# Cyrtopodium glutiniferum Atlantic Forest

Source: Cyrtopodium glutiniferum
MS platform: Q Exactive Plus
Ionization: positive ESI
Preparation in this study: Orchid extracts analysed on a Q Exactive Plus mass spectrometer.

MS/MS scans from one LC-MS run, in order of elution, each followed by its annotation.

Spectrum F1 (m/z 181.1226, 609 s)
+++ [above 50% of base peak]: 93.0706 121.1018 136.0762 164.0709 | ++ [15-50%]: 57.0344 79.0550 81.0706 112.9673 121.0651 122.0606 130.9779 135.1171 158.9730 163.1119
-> Ion formula C11H17O2+; adduct and structure open.
Peak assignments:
163.1119: C11H15O+ (H2O lost)
135.1171: C10H15+ (CH2O2 lost)
121.1018: C9H13+ (C2H4O2 lost)
121.0651: C8H9O+ (C3H8O lost)
93.0706: C7H9+ (C4H8O2 lost)
81.0706: C6H9+
79.0550: C6H7+
57.0344: C3H5O+
Structure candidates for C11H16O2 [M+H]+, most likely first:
Dihydroactinidiolide, CC1(C)CCCC2(C)OC(=O)C=C12 (0.34)
something else (0.66)

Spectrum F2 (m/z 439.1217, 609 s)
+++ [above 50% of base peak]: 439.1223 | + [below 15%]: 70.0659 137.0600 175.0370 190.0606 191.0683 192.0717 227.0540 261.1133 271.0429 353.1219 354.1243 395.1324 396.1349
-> C18H24NaO11+; most likely C18H24O11 as [M+Na]+. No structure assigned.
Peak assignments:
439.1223: C18H24NaO11+ precursor
395.1324: C17H24NaO9+ (CO2 lost)
353.1219: C15H22NaO8+ (C3H2O3 lost)
261.1133: C15H17O4+
227.0540: C8H12NaO6+
191.0683: C9H12NaO3+
190.0606: C9H11NaO3+•
175.0370: C8H8NaO3+
137.0600: C8H9O2+
Structure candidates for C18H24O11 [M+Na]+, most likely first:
COc1cc(C)cc(OC)c1OC1OC(COC(=O)CC(=O)O)C(O)C(O)C1O (in silico) (0.15)
COc1cc(CCO)ccc1OC1OC(COC(=O)CC(=O)O)C(O)C(O)C1O (in silico) (0.03)
something else (0.82)

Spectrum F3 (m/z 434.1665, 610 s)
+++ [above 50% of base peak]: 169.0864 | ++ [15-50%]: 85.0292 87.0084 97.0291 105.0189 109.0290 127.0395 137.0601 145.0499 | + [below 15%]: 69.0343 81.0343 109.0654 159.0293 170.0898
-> Ion formula C18H28NO11+; adduct and structure open.
Peak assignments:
169.0864: C9H13O3+
159.0293: C6H7O5+
145.0499: C6H9O4+
137.0601: C8H9O2+
127.0395: C6H7O3+
109.0654: C7H9O+
109.0290: C6H5O2+
105.0189: C3H5O4+
97.0291: C5H5O2+
87.0084: C3H3O3+
85.0292: C4H5O2+
81.0343: C5H5O+
69.0343: C4H5O+

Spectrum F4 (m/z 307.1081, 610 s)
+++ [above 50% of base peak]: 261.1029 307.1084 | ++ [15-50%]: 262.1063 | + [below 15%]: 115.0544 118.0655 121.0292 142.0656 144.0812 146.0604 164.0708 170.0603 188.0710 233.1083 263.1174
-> C18H15N2O3+; most likely C18H14N2O3 as [M+H]+. No structure assigned.
Peak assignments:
307.1084: C18H15N2O3+ precursor
261.1029: C17H13N2O+ (CH2O2 lost)
146.0604: C9H8NO+
142.0656: C10H8N+

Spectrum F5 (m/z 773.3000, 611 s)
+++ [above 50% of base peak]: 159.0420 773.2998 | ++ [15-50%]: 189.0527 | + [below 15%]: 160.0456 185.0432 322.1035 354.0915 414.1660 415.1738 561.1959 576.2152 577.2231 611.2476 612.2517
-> C37H50NaO16+; most likely C37H50O16 as [M+Na]+. No structure assigned. Class: Lignan glycosides.
Peak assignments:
773.2998: C37H50NaO16+ precursor
561.1959: C26H34NaO12+
415.1738: C21H28NaO7+
414.1660: C21H27NaO7+•
322.1035: C14H19NaO7+•
189.0527: C9H10NaO3+
185.0432: C6H10NaO5+
159.0420: C8H8NaO2+

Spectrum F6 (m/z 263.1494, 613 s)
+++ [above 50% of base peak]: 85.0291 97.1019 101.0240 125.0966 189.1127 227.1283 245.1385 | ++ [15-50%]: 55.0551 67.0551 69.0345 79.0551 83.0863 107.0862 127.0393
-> C12H22O6, [M+H]+: MG 9:1;O2 or an isomer (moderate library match). The places of the oxygens and of any double bond are not determined. Class: monoacylglycerol.
Peak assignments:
227.1283: C12H19O4+ (2 H2O lost)
189.1127: C9H17O4+ (C3H6O2 lost)
125.0966: C8H13O+
107.0862: C8H11+
97.1019: C7H13+
83.0863: C6H11+
79.0551: C6H7+
69.0345: C4H5O+
67.0551: C5H7+
55.0551: C4H7+

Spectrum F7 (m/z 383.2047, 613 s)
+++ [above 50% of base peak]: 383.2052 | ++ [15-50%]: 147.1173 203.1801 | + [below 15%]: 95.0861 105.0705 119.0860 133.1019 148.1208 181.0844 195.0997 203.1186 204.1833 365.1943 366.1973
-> C18H32NaO7+; most likely C18H32O7 as [M+Na]+. No structure assigned.
Peak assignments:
383.2052: C18H32NaO7+ precursor
365.1943: C18H30NaO6+ (H2O lost)
203.1801: C15H23+
195.0997: C9H16NaO3+
181.0844: C8H14NaO3+
147.1173: C11H15+
133.1019: C10H13+
119.0860: C9H11+
105.0705: C8H9+
95.0861: C7H11+

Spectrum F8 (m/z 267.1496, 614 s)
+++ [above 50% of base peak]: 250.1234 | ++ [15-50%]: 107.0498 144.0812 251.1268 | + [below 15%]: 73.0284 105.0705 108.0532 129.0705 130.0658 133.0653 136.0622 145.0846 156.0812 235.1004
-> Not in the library, but it fragments like a known compound (c1coc(CNCCc2c[nH]c3ccccc23)c1) offset by +26.0157 = +C2H2. Likely C17H18N2O, observed as [M+H]+. The formula is firmer than the structure.
Peak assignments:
250.1234: C17H16NO+ (NH3 lost)
156.0812: C11H10N+
144.0812: C10H10N+
133.0653: C9H9O+
130.0658: C9H8N+
107.0498: C7H7O+

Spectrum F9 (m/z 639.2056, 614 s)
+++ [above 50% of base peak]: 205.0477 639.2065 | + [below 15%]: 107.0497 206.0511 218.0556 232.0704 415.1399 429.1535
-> C31H36NaO13+; most likely C31H36O13 as [M+Na]+. No structure assigned.
Peak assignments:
639.2065: C31H36NaO13+ precursor
429.1535: C21H26NaO8+
205.0477: C9H10NaO4+

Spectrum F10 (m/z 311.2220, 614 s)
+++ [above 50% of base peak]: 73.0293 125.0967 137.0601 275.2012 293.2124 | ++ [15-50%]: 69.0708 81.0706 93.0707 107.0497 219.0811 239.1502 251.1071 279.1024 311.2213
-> Ion formula C18H31O4+; adduct and structure open.
Peak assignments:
311.2213: C18H31O4+ precursor
293.2124: C18H29O3+ (H2O lost)
275.2012: C18H27O2+ (2 H2O lost)
137.0601: C8H9O2+
125.0967: C8H13O+
107.0497: C7H7O+
93.0707: C7H9+
81.0706: C6H9+
73.0293: C3H5O2+
69.0708: C5H9+

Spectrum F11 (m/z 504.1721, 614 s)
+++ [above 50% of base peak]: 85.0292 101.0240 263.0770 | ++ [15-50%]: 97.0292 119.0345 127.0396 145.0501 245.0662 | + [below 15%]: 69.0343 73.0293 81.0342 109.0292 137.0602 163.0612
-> C21H30NO13+; most likely C21H26O13 as [M+NH4]+. No structure assigned.
Peak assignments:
263.0770: C10H15O8+
245.0662: C10H13O7+
163.0612: C6H11O5+
145.0501: C6H9O4+
137.0602: C8H9O2+
127.0396: C6H7O3+
119.0345: C4H7O4+
109.0292: C6H5O2+
101.0240: C4H5O3+
97.0292: C5H5O2+
85.0292: C4H5O2+
81.0342: C5H5O+
73.0293: C3H5O2+
69.0343: C4H5O+

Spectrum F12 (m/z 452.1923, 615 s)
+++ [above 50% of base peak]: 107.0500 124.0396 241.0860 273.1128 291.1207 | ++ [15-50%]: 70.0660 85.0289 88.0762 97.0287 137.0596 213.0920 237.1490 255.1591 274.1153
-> Ion formula C22H30NO9+; adduct and structure open.
Peak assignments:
273.1128: C16H17O4+
237.1490: C14H21O3+
213.0920: C14H13O2+
137.0596: C8H9O2+
107.0500: C7H7O+
97.0287: C5H5O2+
85.0289: C4H5O2+

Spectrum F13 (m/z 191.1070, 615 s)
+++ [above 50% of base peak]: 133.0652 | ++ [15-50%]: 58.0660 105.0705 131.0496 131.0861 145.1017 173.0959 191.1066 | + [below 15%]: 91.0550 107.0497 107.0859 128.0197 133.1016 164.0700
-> Ion formula C12H15O2+; adduct and structure open.
Peak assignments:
191.1066: C12H15O2+ precursor
145.1017: C11H13+ (CH2O2 lost)
133.1016: C10H13+ (C2H2O2 lost)
133.0652: C9H9O+ (C3H6O lost)
131.0861: C10H11+ (C2H4O2 lost)
131.0496: C9H7O+ (C3H8O lost)
107.0859: C8H11+ (C4H4O2 lost)
107.0497: C7H7O+ (C5H8O lost)
105.0705: C8H9+ (C4H6O2 lost)
91.0550: C7H7+

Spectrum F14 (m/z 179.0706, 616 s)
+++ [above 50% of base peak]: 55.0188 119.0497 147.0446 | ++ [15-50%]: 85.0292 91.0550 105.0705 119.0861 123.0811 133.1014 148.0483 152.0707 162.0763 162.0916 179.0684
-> Ion formula C10H11O3+; adduct and structure open.
Peak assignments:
147.0446: C9H7O2+ (CH4O lost)
123.0811: C8H11O+ (C2O2 lost)
119.0497: C8H7O+ (C2H4O2 lost)
105.0705: C8H9+ (C2H2O3 lost)
91.0550: C7H7+ (C3H4O3 lost)
85.0292: C4H5O2+ (C6H6O lost)
55.0188: C3H3O+
Structure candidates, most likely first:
Methyl 4-hydroxycinnamate, COC(=O)C=Cc1ccc(O)cc1 as [M+H]+ (0.25)
Coniferyl aldehyde, COc1cc(C=CC=O)ccc1O as [M+H]+ (0.07)
5-hydroxyconiferyl alcohol, COc1cc(C=CCO)cc(O)c1O as [M+H-H2O]+ (0.03)
something else (0.65)

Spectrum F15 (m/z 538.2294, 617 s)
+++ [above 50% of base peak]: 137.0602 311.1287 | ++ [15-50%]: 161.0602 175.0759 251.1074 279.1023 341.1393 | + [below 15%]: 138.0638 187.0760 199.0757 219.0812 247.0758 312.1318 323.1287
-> Putatively Dehydrodiconiferyl alcohol 4-O-beta-D-glucopyranoside (C26H32O11, [M+NH4]+): COc1cc(C2Oc3c(OC)cc(C=CCO)cc3C2CO)ccc1OC1OC(CO)C(O)C(O)C1O Stereochemistry is not determined. Belongs to Phenylpropanoids and polyketides / 2-arylbenzofuran flavonoids.
Peak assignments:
341.1393: C20H21O5+
311.1287: C19H19O4+
279.1023: C18H15O3+
251.1074: C17H15O2+
247.0758: C17H11O2+
219.0812: C16H11O+
199.0757: C13H11O2+
187.0760: C12H11O2+
175.0759: C11H11O2+
161.0602: C10H9O2+
137.0602: C8H9O2+

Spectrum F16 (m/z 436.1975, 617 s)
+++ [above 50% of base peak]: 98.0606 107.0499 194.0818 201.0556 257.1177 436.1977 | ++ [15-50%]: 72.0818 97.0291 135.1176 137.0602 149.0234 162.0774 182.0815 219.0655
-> Ion formula C22H30NO8+; adduct and structure open.
Peak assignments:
436.1977: C22H30NO8+ precursor
257.1177: C16H17O3+
219.0655: C12H11O4+
201.0556: C12H9O3+
194.0818: C10H12NO3+
182.0815: C9H12NO3+
162.0774: C6H12NO4+
149.0234: C8H5O3+
137.0602: C8H9O2+
135.1176: C10H15+
107.0499: C7H7O+
97.0291: C5H5O2+

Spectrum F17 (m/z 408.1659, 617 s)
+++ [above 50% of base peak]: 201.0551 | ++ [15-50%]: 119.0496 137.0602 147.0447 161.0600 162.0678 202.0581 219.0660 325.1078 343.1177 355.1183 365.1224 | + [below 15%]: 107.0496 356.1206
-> C20H26NO8+; most likely C20H22O8 as [M+NH4]+. No structure assigned.
Peak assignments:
325.1078: C19H17O5+ (CH9NO3 lost)
219.0660: C12H11O4+
201.0551: C12H9O3+
162.0678: C10H10O2+•
161.0600: C10H9O2+
147.0447: C9H7O2+
137.0602: C8H9O2+
119.0496: C8H7O+
107.0496: C7H7O+

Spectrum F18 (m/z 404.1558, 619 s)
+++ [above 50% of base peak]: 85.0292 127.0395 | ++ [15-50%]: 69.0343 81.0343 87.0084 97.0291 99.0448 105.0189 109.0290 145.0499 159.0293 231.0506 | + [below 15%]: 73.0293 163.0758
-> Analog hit: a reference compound | Cc1cc(OC2OC(COC(=O)CC(=O)O)C(O)C(O)C2O)c(C(C)C)cc1O | [M+NH4]+ | delta -28.0313 | -C2H4. That gives C17H22O10 ([M+NH4]+).
Peak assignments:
231.0506: C9H11O7+
163.0758: C10H11O2+
159.0293: C6H7O5+
145.0499: C6H9O4+
127.0395: C6H7O3+
109.0290: C6H5O2+
105.0189: C3H5O4+
99.0448: C5H7O2+
97.0291: C5H5O2+
87.0084: C3H3O3+
85.0292: C4H5O2+
81.0343: C5H5O+
73.0293: C3H5O2+
69.0343: C4H5O+

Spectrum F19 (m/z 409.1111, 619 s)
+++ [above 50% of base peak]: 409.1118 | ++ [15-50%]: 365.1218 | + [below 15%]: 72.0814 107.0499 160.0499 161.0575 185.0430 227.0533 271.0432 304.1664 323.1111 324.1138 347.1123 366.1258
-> C17H22NaO10+; most likely C17H22O10 as [M+Na]+. No structure assigned.
Peak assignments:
409.1118: C17H22NaO10+ precursor
365.1218: C16H22NaO8+ (CO2 lost)
347.1123: C16H20NaO7+ (CH2O3 lost)
323.1111: C14H20NaO7+ (C3H2O3 lost)
271.0432: C9H12NaO8+
227.0533: C8H12NaO6+
161.0575: C8H10NaO2+
Structure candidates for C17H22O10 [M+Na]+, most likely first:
COc1cc(C)ccc1OC1OC(COC(=O)CC(=O)O)C(O)C(O)C1O (in silico) (0.08)
O=C(O)CC(=O)OCC1OC(OCCc2ccc(O)cc2)C(O)C(O)C1O (0.04)
something else (0.88)

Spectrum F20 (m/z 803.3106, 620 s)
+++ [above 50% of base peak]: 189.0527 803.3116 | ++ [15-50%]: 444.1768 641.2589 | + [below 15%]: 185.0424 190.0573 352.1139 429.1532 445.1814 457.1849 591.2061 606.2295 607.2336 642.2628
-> C38H52NaO17+; most likely C38H52O17 as [M+Na]+. No structure assigned. Class: Lignan glycosides.
Peak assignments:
803.3116: C38H52NaO17+ precursor
641.2589: C32H42NaO12+
457.1849: C23H30NaO8+
444.1768: C22H29NaO8+•
429.1532: C21H26NaO8+
189.0527: C9H10NaO3+
185.0424: C6H10NaO5+
Structure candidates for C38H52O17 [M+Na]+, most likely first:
COc1cc(C(O)C(CO)Oc2c(OC)cc(CC(CO)C(CO)Cc3cc(OC)c(OC4OC(CO)C(O)C(O)C4O)c(OC)c3)cc2OC)ccc1O (in silico) (0.14)
something else (0.86)
